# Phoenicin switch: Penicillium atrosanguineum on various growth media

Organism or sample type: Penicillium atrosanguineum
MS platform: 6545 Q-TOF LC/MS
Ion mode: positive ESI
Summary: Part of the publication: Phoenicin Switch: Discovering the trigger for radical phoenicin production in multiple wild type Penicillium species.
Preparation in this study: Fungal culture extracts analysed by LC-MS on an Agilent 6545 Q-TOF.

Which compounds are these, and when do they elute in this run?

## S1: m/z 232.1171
strong (>30%): 102.0550 [C4H8NO2+ (loss of C6H10O3)] 113.0593 [C6H9O2+ (loss of C4H9NO3)] 120.0652 [C4H10NO3+ (loss of C6H8O2)]
medium (5-30%): 43.0176 [C2H3O+ (loss of C8H15NO4)] 87.0425 95.0475 175.0297 232.1180 [C10H18NO5+ (precursor)]
weak (<5%): 67.0549 69.0707 [C5H9+ (loss of C5H9NO5)]
Assignment: Likely formula C10H17NO5 ([M+H]+, ion C10H18NO5+). RT = 2.1 min.
Structure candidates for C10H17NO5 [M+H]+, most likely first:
- 0.21 CC(=CC(=O)N(O)CCCC(=O)O)CCO (in silico)
- 0.79 other

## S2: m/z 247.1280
strong (>30%): 70.0278 [C3H4NO+ (loss of C7H15NO4)] 86.0962 [C5H12N+ (loss of C5H7NO5)] 132.1012 [C6H14NO2+ (loss of C4H5NO3)] 201.1228 [C9H17N2O3+ (loss of CH2O2)] 247.1288 [C10H19N2O5+ (precursor)]
medium (5-30%): 74.0224 100.0769 183.1134 [C9H15N2O2+ (loss of CH2O2 + H2O)] 216.1249 230.0477
Assignment: Likely formula C10H18N2O5 ([M+H]+, ion C10H19N2O5+). RT = 1.7 min.
Structure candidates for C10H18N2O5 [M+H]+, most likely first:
- 0.43 beta-Aspartylleucine, CC(C)CC(NC(=O)CC(N)C(=O)O)C(=O)O
- 0.03 Asp-Ile, CCC(C)C(NC(=O)C(N)CC(=O)O)C(=O)O
- 0.54 other

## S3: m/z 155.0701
strong (>30%): 67.0533 [C5H7+ (loss of C3H4O3)] 81.0698 [C6H9+ (loss of C2H2O3)] 85.0649 [C5H9O+ (loss of C3H2O2)] 109.0651 [C7H9O+ (loss of CH2O2)]
medium (5-30%): 41.0393 [C3H5+ (loss of C5H6O3)] 43.0176 [C2H3O+ (loss of C6H8O2)] 55.0549 [C4H7+ (loss of C4H4O3)] 69.0337 [C4H5O+ (loss of C4H6O2)] 79.0542 [C6H7+ (loss of C2H4O3)] 91.0549 [C7H7+ (loss of CH2O2 + H2O)]
Assignment: Ion formula C8H11O3+; adduct and structure open. RT = 2.6 min

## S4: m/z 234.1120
strong (>30%): 77.0383 [C6H5+ (loss of C7H11NO3)] 107.0491 [C7H7O+ (loss of C6H9NO2)]
medium (5-30%): 41.0391 [C3H5+ (loss of C10H11NO3)] 44.0488 [C2H6N+ (loss of C11H10O3)] 55.0172 [C3H3O+ (loss of C10H13NO2)] 55.0524 79.0533 [C6H7+ (loss of C7H9NO3)]
weak (<5%): 42.0327 [C2H4N+ (loss of C11H12O3)] 45.0332 [C2H5O+ (loss of C11H11NO2)] 58.0287
Assignment: Likely formula C13H15NO3 ([M+H]+, ion C13H16NO3+). RT = 3.1 min

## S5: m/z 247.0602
strong (>30%): 191.0698 [C11H11O3+ (loss of C2O2)] 247.0590 [C13H11O5+ (precursor)]
medium (5-30%): 117.0698 [C9H9+ (loss of C4H2O5)] 137.0233 [C7H5O3+ (loss of C6H6O2)] 145.0647 [C10H9O+ (loss of C3H2O4)] 163.0743 [C10H11O2+ (loss of C3O3)] 173.0609 175.0751 [C11H11O2+ (loss of C2O3)] 219.0658 [C12H11O4+ (loss of CO)] 229.0505 [C13H9O4+ (loss of H2O)]
Assignment: Ion formula C13H11O5+; adduct and structure open. RT = 3.4 min

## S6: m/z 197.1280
strong (>30%): 83.0601 [C4H7N2+ (loss of C6H10O2)]
medium (5-30%): 41.0380 [C3H5+ (loss of C7H12N2O2)] 55.0169 [C3H3O+ (loss of C7H14N2O)] 56.0502 [C3H6N+ (loss of C7H11NO2)] 95.0633
weak (<5%): 77.9571 109.0785 161.1057
Assignment: Likely formula C10H16N2O2 ([M+H]+, ion C10H17N2O2+). Class: Carboxylic acids and derivatives. RT = 2.1 min

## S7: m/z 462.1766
strong (>30%): 199.0866 [C12H11N2O+] 426.1537 [C24H20N5O3+ (loss of 2 H2O)]
medium (5-30%): 228.0764 [C12H10N3O2+] 444.1638 [C24H22N5O4+ (loss of H2O)]
weak (<5%): 187.0853 295.0738 345.1093 365.0676 442.1142 462.1751 [C24H24N5O5+ (precursor)]
Assignment: Likely formula C24H23N5O5 ([M+H]+, ion C24H24N5O5+). Class: Diazanaphthalenes. RT = 4.1 min.
Structure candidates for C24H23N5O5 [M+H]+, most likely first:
- 0.18 3-hydroxyfumiquinazoline a, CC1NC2N(C1=O)c1ccccc1C2(O)CC1C(=O)NC(C)(O)c2nc3ccccc3c(=O)n21
- 0.82 other

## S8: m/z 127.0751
strong (>30%): 81.0702 [C6H9+ (loss of CH2O2)] 85.0644 [C5H9O+ (loss of C2H2O)]
medium (5-30%): 41.0372 43.0178 [C2H3O+ (loss of C5H8O)] 55.0527 56.9642 79.0534 [C6H7+ (loss of CH4O2)] 109.0642 [C7H9O+ (loss of H2O)] 124.9908 127.0754 [C7H11O2+ (precursor)]
Assignment: Likely formula C7H10O2 ([M+H]+, ion C7H11O2+). RT = 2.7 min

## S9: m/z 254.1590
strong (>30%): 69.0331 [C4H5O+ (loss of C6H19NO5)] 85.0281 [C4H5O2+ (loss of C6H19NO4)]
medium (5-30%): 43.0172 [C2H3O+] 43.0545 [C3H7+] 57.0331 [C3H5O+ (loss of C7H19NO5)] 91.0390 [C3H7O3+ (loss of C7H17NO3)] 99.0433 [C5H7O2+ (loss of C5H17NO4)] 109.0276 [C6H5O2+ (loss of C4H19NO4)] 127.0379 [C6H7O3+ (loss of C4H17NO3)] 145.0501
Assignment: Likely formula C10H20O6 ([M+NH4]+, ion C10H24NO6+). RT = 2.4 min.
Structure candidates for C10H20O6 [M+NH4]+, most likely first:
- 0.28 Butyl-a-glucopyranoside, CCCCOC1OC(CO)C(O)C(O)C1O
- 0.09 2-butan-2-yloxy-6-(hydroxymethyl)oxane-3,4,5-triol, CCC(C)OC1OC(CO)C(O)C(O)C1O
- 0.07 2-(hydroxymethyl)-6-(2-methylpropoxy)oxane-3,4,5-triol, CC(C)COC1OC(CO)C(O)C(O)C1O
- 0.03 n-butyl-beta-d-fructopyranoside, CCCCOC1(CO)OCC(O)C(O)C1O
- 0.53 other

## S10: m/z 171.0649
strong (>30%): 110.0370 [C6H6O2+•] 138.0305 [C7H6O3+•] 171.0658 [C8H11O4+ (precursor)]
medium (5-30%): 43.0177 [C2H3O+ (loss of C6H8O3)] 82.0410 111.0444 [C6H7O2+ (loss of C2H4O2)] 126.0311 [C6H6O3+•] 127.0390 [C6H7O3+ (loss of C2H4O)] 144.0803 156.0416 [C7H8O4+•]
Assignment: Likely formula C8H10O4 ([M+H]+, ion C8H11O4+). RT = 2.5 min.
Structure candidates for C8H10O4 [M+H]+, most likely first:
- 0.23 2,3-dimethoxy-6-methylpyran-4-one, COc1oc(C)cc(=O)c1OC
- 0.12 3,5-dimethoxy-2-methylpyran-4-one, COc1coc(C)c(OC)c1=O
- 0.03 COc1c(C)oc(C)c(O)c1=O (in silico)
- 0.62 other

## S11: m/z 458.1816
strong (>30%): 213.1029 [C13H13N2O+] 440.1701 [C25H22N5O3+ (loss of H2O)] 458.1802 [C25H24N5O4+ (precursor)]
medium (5-30%): 228.0775
weak (<5%): 185.1074 242.0939 441.7076
Assignment: Ion formula C25H24N5O4+; adduct and structure open. Class: Diazanaphthalenes. RT = 4.6 min

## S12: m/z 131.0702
strong (>30%): 43.0177 [C2H3O+ (loss of C4H8O2)] 69.0700 [C5H9+ (loss of CH2O3)] 71.0488 [C4H7O+ (loss of C2H4O2)] 113.0591 [C6H9O2+ (loss of H2O)]
medium (5-30%): 41.0373 43.0541 [C3H7+ (loss of C3H4O3)] 84.0052 89.0590 [C4H9O2+ (loss of C2H2O)] 102.0147 131.0735
Assignment: Mevalolactone, C6H10O3, [M+H]+, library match (level 2). SMILES CC1(O)CCOC(=O)C1. RT = 1.5 min

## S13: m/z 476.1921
strong (>30%): 213.1024 [C13H13N2O+] 440.1713 [C25H22N5O3+ (loss of 2 H2O)] 458.1816 [C25H24N5O4+ (loss of H2O)]
medium (5-30%): 228.0769 [C12H10N3O2+] 476.1937 [C25H26N5O5+ (precursor)]
weak (<5%): 201.0989 459.1863
Assignment: Likely formula C25H25N5O5 ([M+H]+, ion C25H26N5O5+). Class: Diazanaphthalenes. RT = 4.6 min.
Structure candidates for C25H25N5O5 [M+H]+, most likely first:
- 0.19 CC1(C)NC2N(C1=O)c1ccccc1C2(O)CC1C(=O)NC(C)(O)c2nc3ccccc3c(=O)n21 (in silico)
- 0.81 other

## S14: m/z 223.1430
strong (>30%): 223.1439 [C12H19N2O2+ (precursor)]
medium (5-30%): 94.0654 [C6H8N+ (loss of C6H11NO2)] 116.0697 [C5H10NO2+ (loss of C7H9N)] 120.0805 [C8H10N+ (loss of C4H9NO2)] 137.1067 [C8H13N2+ (loss of C4H6O2)] 142.0866 [C7H12NO2+ (loss of C5H7N)] 180.1021 [C10H14NO2+ (loss of C2H5N)] 182.0773 206.1167 [C12H16NO2+ (loss of NH3)]
weak (<5%): 168.1031
Assignment: Ion formula C12H19N2O2+; adduct and structure open. RT = 2.0 min

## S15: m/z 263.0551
strong (>30%): 85.0284 [C4H5O2+ (loss of C9H6O4)] 151.0397 [C8H7O3+ (loss of C5H4O3)] 179.0336 [C9H7O4+ (loss of C4H4O2)] 221.0441 [C11H9O5+ (loss of C2H2O)] 263.0553 [C13H11O6+ (precursor)]
medium (5-30%): 43.0176 [C2H3O+] 193.0490 [C10H9O4+ (loss of C3H2O2)] 235.0588 [C12H11O5+ (loss of CO)] 245.0925
weak (<5%): 123.0440
Assignment: Likely formula C13H10O6 ([M+H]+, ion C13H11O6+). RT = 2.4 min.
Structure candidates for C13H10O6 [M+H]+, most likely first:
- 0.34 CC1=CC(=O)C(=Cc2c(O)cc(C)oc2=O)C(=O)O1
- 0.06 Erubescenschromone A, CC1=CC(=O)C2(COc3cc(O)c(O)cc3C2=O)O1
- 0.60 other

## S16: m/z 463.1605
strong (>30%): 169.0775 171.0898 183.0912 [C12H11N2+] 185.1064 [C12H13N2+] 211.0861 [C13H11N2O+] 229.0961 [C13H13N2O2+]
medium (5-30%): 144.0797 [C10H10N+] 167.0579 [C8H9NO3+•] 168.0780 [C9H12O3+•] 189.0673
Assignment: Likely formula C24H22N4O6 ([M+H]+, ion C24H23N4O6+). RT = 4.7 min

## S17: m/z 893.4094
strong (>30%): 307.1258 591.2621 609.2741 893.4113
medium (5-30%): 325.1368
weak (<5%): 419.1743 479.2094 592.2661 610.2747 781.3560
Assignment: Likely formula C39H62N6O16 ([M+Na]+, ion C39H62N6NaO16+). RT = 3.5 min.
Structure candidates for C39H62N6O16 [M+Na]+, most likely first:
- 0.22 CC(=O)NC(CCCN(O)C(=O)C=C(C)CCOC(=O)C(CCCN(O)C(=O)C=C(C)CCOC(=O)C(CCCN(O)C(=O)C=C(C)CCO)NC(C)=O)NC(C)=O)C(=O)O (in silico)
- 0.78 other

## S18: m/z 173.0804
strong (>30%): 85.0644 [C5H9O+ (loss of C3H4O3)] 109.0643 [C7H9O+ (loss of CH2O2 + H2O)] 127.0749 [C7H11O2+ (loss of CH2O2)] 155.0706 [C8H11O3+ (loss of H2O)]
medium (5-30%): 81.0696 [C6H9+ (loss of C2H4O4)] 113.0594 [C6H9O2+ (loss of C2H4O2)] 132.0045 137.0600 [C8H9O2+ (loss of 2 H2O)]
weak (<5%): 96.9601 173.0801 [C8H13O4+ (precursor)]
Assignment: Ion formula C8H13O4+; adduct and structure open. RT = 2.6 min

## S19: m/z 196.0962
strong (>30%): 87.0441 [C4H7O2+ (loss of C6H7NO)] 110.0597 [C6H8NO+ (loss of C4H6O2)] 196.0961 [C10H14NO3+ (precursor)]
medium (5-30%): 55.0535 [C4H7+ (loss of C6H7NO3)] 96.0438 [C5H6NO+ (loss of C5H8O2)] 101.0592 [C5H9O2+ (loss of C5H5NO)] 150.0896
weak (<5%): 43.0176 [C2H3O+ (loss of C8H11NO2)] 83.0493 [C5H7O+ (loss of C5H7NO2)] 84.0433 [C4H6NO+ (loss of C6H8O2)]
Assignment: Ion formula C10H14NO3+; adduct and structure open. RT = 1.3 min.
Structure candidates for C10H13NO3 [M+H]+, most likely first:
- 0.07 4-(2-methyl-6-oxo-1-pyridinyl)butanoic acid, Cc1cccc(=O)n1CCCC(=O)O
- 0.04 4-(3-methyl-2-oxo-1-pyridinyl)butanoic acid, Cc1cccn(CCCC(=O)O)c1=O
- 0.04 4-(4-methyl-2-oxo-1-pyridinyl)butanoic acid, Cc1ccn(CCCC(=O)O)c(=O)c1
- 0.85 other

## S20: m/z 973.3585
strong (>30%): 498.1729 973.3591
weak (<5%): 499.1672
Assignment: Likely formula C25H25N5O5 ([2M+Na]+, ion C50H50N10NaO10+). Class: Diazanaphthalenes. Another ion of the same compound would help confirm this. RT = 4.6 min

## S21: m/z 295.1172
strong (>30%): 175.0388 [C10H7O3+ (loss of C5H12O3)] 259.0959 [C15H15O4+ (loss of 2 H2O)] 277.1064 [C15H17O5+ (loss of H2O)]
medium (5-30%): 81.0696 [C6H9+] 97.0652 [C6H9O+ (loss of C9H10O5)] 99.0815 163.0389 [C9H7O3+ (loss of C6H12O3)] 189.0553 [C11H9O3+ (loss of C4H10O3)] 203.0329 217.0510
Assignment: Likely formula C15H18O6 ([M+H]+, ion C15H19O6+). RT = 3.1 min

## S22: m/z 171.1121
strong (>30%): 129.1027 [C6H13N2O+ (loss of C2H2O)]
medium (5-30%): 71.0585 84.0805 [C5H10N+ (loss of C3H5NO2)] 97.0412 153.0654 153.1022 [C8H13N2O+ (loss of H2O)] 171.1110 [C8H15N2O2+ (precursor)]
weak (<5%): 82.0307 125.0703 [C6H9N2O+ (loss of C2H6O)] 130.0116
Assignment: Likely formula C8H14N2O2 ([M+H]+, ion C8H15N2O2+). Class: Carboxylic acids and derivatives. RT = 1.8 min.
Structure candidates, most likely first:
- 0.35 N-(2-oxoazepan-3-yl)acetamide, CC(=O)NC1CCCCNC1=O as [M+H]+
- 0.13 N-[(3R)-1-methyl-2-oxopiperidin-3-yl]acetamide, CC(=O)NC1CCCN(C)C1=O as [M+H]+
- 0.07 N-alpha-acetyllysine, CC(=O)NC(CCCCN)C(=O)O as [M+H-H2O]+
- 0.45 other

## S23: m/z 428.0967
strong (>30%): 393.0599 [C21H13O8+ (loss of H2O + NH3)] 411.0703 [C21H15O9+ (loss of NH3)]
medium (5-30%): 205.0493 [C11H9O4+] 233.0440 [C12H9O5+ (loss of C9H9NO4)] 365.0648 [C20H13O7+ (loss of CH5NO2)] 383.0748 [C20H15O8+ (loss of CH3NO)]
weak (<5%): 131.0806 173.0928 174.0951 367.0753
Assignment: Ion formula C21H18NO9+; adduct and structure open. RT = 4.0 min

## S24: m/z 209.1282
strong (>30%): 43.0175 [C2H3O+ (loss of C9H14N2O)] 45.0333 [C2H5O+ (loss of C9H12N2O)] 123.0928
medium (5-30%): 41.0371 54.0465 80.0458 132.9045 136.0991 [C8H12N2+•] 161.1030 191.1177 [C11H15N2O+ (loss of H2O)]
Assignment: Ion formula C11H17N2O2+; adduct and structure open. RT = 1.4 min

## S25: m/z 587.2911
strong (>30%): 173.0915 [C7H13N2O3+] 285.1443 [C13H21N2O5+] 303.1547 [C13H23N2O6+]
medium (5-30%): 131.0818 [C5H11N2O2+] 191.1024 [C7H15N2O4+] 475.2404 569.2827 [C26H41N4O10+ (loss of H2O)]
weak (<5%): 114.0543 [C5H8NO2+] 170.0818 397.1961 [C19H29N2O7+ (loss of C7H14N2O4)]
Assignment: Likely formula C26H42N4O11 ([M+H]+, ion C26H43N4O11+). RT = 3.0 min.
Structure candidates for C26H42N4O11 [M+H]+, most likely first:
- 0.22 CC(=O)NC(CCCN(O)C(=O)C=C(C)CCOC(=O)C(CCCN(O)C(=O)C=C(C)CCO)NC(C)=O)C(=O)O (in silico)
- 0.78 other

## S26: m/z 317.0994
strong (>30%): 299.0880 [C15H16NaO5+ (loss of H2O)] 317.0976 [C15H18NaO6+ (precursor)]
medium (5-30%): 130.0508 271.1200
weak (<5%): 129.1026 299.8407
Assignment: Likely formula C15H18O6 ([M+Na]+, ion C15H18NaO6+). Another ion of the same compound would help confirm this. RT = 3.1 min

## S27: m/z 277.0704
strong (>30%): 79.0535 [C6H7+ (loss of C8H6O6)] 91.0537 [C7H7+ (loss of C7H6O6)] 107.0492 [C7H7O+ (loss of C7H6O5)] 127.0541 [C10H7+ (loss of C4H6O6)] 128.0615 [C10H8+•] 129.0695 [C10H9+ (loss of C4H4O6)] 135.0436 [C8H7O2+ (loss of C6H6O4)] 157.0658 175.0749 [C11H11O2+ (loss of C3H2O4)]
medium (5-30%): 77.0383 [C6H5+]
Assignment: Likely formula C14H12O6 ([M+H]+, ion C14H13O6+). RT = 2.4 min

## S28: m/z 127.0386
strong (>30%): 43.0178 [C2H3O+ (loss of C4H4O2)] 68.9967 [C3HO2+ (loss of C3H6O)] 71.0498 [C4H7O+ (loss of C2O2)] 127.0395 [C6H7O3+ (precursor)]
medium (5-30%): 53.0379 [C4H5+ (loss of C2H2O3)] 65.0387 [C5H5+ (loss of CH2O3)] 85.0285 [C4H5O2+ (loss of C2H2O)] 87.0071 [C3H3O3+ (loss of C3H4)] 99.0447 [C5H7O2+ (loss of CO)] 109.0278 [C6H5O2+ (loss of H2O)]
Assignment: Ion formula C6H7O3+; adduct and structure open. Class: Pyrans. RT = 2.1 min

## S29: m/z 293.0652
strong (>30%): 91.0530 [C7H7+] 105.0330 [C7H5O+ (loss of C7H8O6)] 115.0548 [C9H7+ (loss of C5H6O7)] 117.0697 [C9H9+ (loss of C5H4O7)] 173.0574
medium (5-30%): 77.0381 [C6H5+] 127.0533 [C10H7+ (loss of C4H6O7)] 145.0642 [C10H9O+ (loss of C4H4O6)] 175.0757 [C11H11O2+ (loss of C3H2O5)] 201.0529
Assignment: Likely formula C14H12O7 ([M+H]+, ion C14H13O7+). RT = 1.9 min

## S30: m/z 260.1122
strong (>30%): 112.0389 [C5H6NO2+ (loss of C6H12O4)] 113.0591 [C6H9O2+ (loss of C5H9NO4)]
medium (5-30%): 43.0182 [C2H3O+] 57.0696 [C4H9+] 67.0534 [C5H7+ (loss of C6H11NO6)] 69.0334 [C4H5O+ (loss of C7H13NO5)] 95.0492 [C6H7O+ (loss of C5H11NO5)] 128.0703 [C6H10NO2+ (loss of C5H8O4)] 130.0488 [C5H8NO3+ (loss of C6H10O3)] 242.1034 [C11H16NO5+ (loss of H2O)]
Assignment: Tentative composition C11H18NO6+. RT = 1.7 min

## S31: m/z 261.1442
strong (>30%): 100.0754 [C5H10NO+ (loss of C6H11NO4)]
medium (5-30%): 142.0864 [C7H12NO2+ (loss of C4H9NO3)] 261.1447 [C11H21N2O5+ (precursor)]
weak (<5%): 120.0657 [C4H10NO3+ (loss of C7H11NO2)] 160.0965
Assignment: Likely formula C11H20N2O5 ([M+H]+, ion C11H21N2O5+). RT = 1.8 min.
Structure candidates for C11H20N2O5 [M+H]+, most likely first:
- 0.21 CC(=O)NCCCCC(=O)NC(C(=O)O)C(C)O (in silico)
- 0.79 other

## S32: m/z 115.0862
strong (>30%): 41.0374 [C3H5+ (loss of C2H6N2O)] 43.0539 [C3H7+ (loss of C2H4N2O)] 44.0487 [C2H6N+ (loss of C3H5NO)] 58.9953 70.0656 [C4H8N+ (loss of CH3NO)]
medium (5-30%): 42.0415 58.9316 86.0130
Assignment: Ion formula C5H11N2O+; adduct and structure open. Class: Carboxylic acids and derivatives. RT = 1.3 min.
Structure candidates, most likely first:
- 0.30 Ornithine, NCCCC(N)C(=O)O as [M+H-H2O]+
- 0.10 prolinamide, NC(=O)C1CCCN1 as [M+H]+
- 0.04 3-aminopiperidin-2-one, NC1CCCNC1=O as [M+H]+
- 0.04 2-aminopent-2-enamide, CCC=C(N)C(N)=O as [M+H]+
- 0.52 other

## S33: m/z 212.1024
strong (>30%): 44.0491 [C2H6N+ (loss of C7H8N2O3)] 166.0970 [C8H12N3O+ (loss of CH2O2)] 184.1075 [C8H14N3O2+ (loss of CO)] 212.1017 [C9H14N3O3+ (precursor)]
medium (5-30%): 70.0655 [C4H8N+ (loss of C5H6N2O3)] 85.0286 [C4H5O2+ (loss of C5H9N3O)] 96.0807 [C6H10N+ (loss of C3H4N2O3)] 110.0589 [C6H8NO+ (loss of C3H6N2O2)] 125.0712 [C6H9N2O+ (loss of C3H5NO2)] 138.1025 [C7H12N3+ (loss of C2H2O3)]
Assignment: Likely formula C9H13N3O3 ([M+H]+, ion C9H14N3O3+). Class: Carboxylic acids and derivatives. RT = 1.3 min

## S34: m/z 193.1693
strong (>30%): 43.0541 [C3H7+ (loss of C9H14N2)] 123.0918 [C7H11N2+ (loss of C5H10)]
medium (5-30%): 41.0374 59.0484 71.0865 193.1684 [C12H21N2+ (precursor)]
weak (<5%): 86.0609 118.9778 123.1187 168.0415
Assignment: Ion formula C12H21N2+; adduct and structure open. RT = 2.7 min

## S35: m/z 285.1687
strong (>30%): 67.0532 [C5H7+] 109.1010 [C8H13+ (loss of C7H12O5)] 111.0434 [C6H7O2+ (loss of C9H18O3)] 125.0233 [C6H5O3+ (loss of C9H20O2)] 141.0550 [C7H9O3+ (loss of C8H16O2)] 249.1467 [C15H21O3+ (loss of 2 H2O)]
medium (5-30%): 70.0656 147.1167 [C11H15+ (loss of C4H10O5)] 181.0857 [C10H13O3+ (loss of C5H12O2)] 193.1212 [C12H17O2+ (loss of C3H8O3)]
Assignment: C15H25O5+ fits the precursor and fragments; [M+H]+ of C15H24O5. Structure not assigned. RT = 3.6 min

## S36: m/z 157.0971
strong (>30%): 115.0864 [C5H11N2O+ (loss of C2H2O)]
medium (5-30%): 70.0651 [C4H8N+ (loss of C3H5NO2)] 139.0869 [C7H11N2O+ (loss of H2O)] 157.0971 [C7H13N2O2+ (precursor)]
Assignment: Likely formula C7H12N2O2 ([M+H]+, ion C7H13N2O2+). RT = 1.3 min.
Structure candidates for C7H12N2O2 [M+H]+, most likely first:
- 0.33 CC(=O)NC1CCCNC1=O
- 0.67 other

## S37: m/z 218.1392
strong (>30%): 41.0377 [C3H5+ (loss of C8H11N5)] 86.9738 123.0663 [C5H7N4+ (loss of C6H9N)] 133.0518 150.0770 [C6H8N5+ (loss of C5H8)]
medium (5-30%): 42.0335 [C2H4N+ (loss of C9H12N4)] 69.0683 81.0440 [C4H5N2+ (loss of C7H11N3)] 82.0400 [C3H4N3+ (loss of C8H12N2)] 108.0555 [C5H6N3+ (loss of C6H10N2)]
Assignment: Likely formula C11H15N5 ([M+H]+, ion C11H16N5+). Class: Imidazopyrimidines. RT = 3.0 min
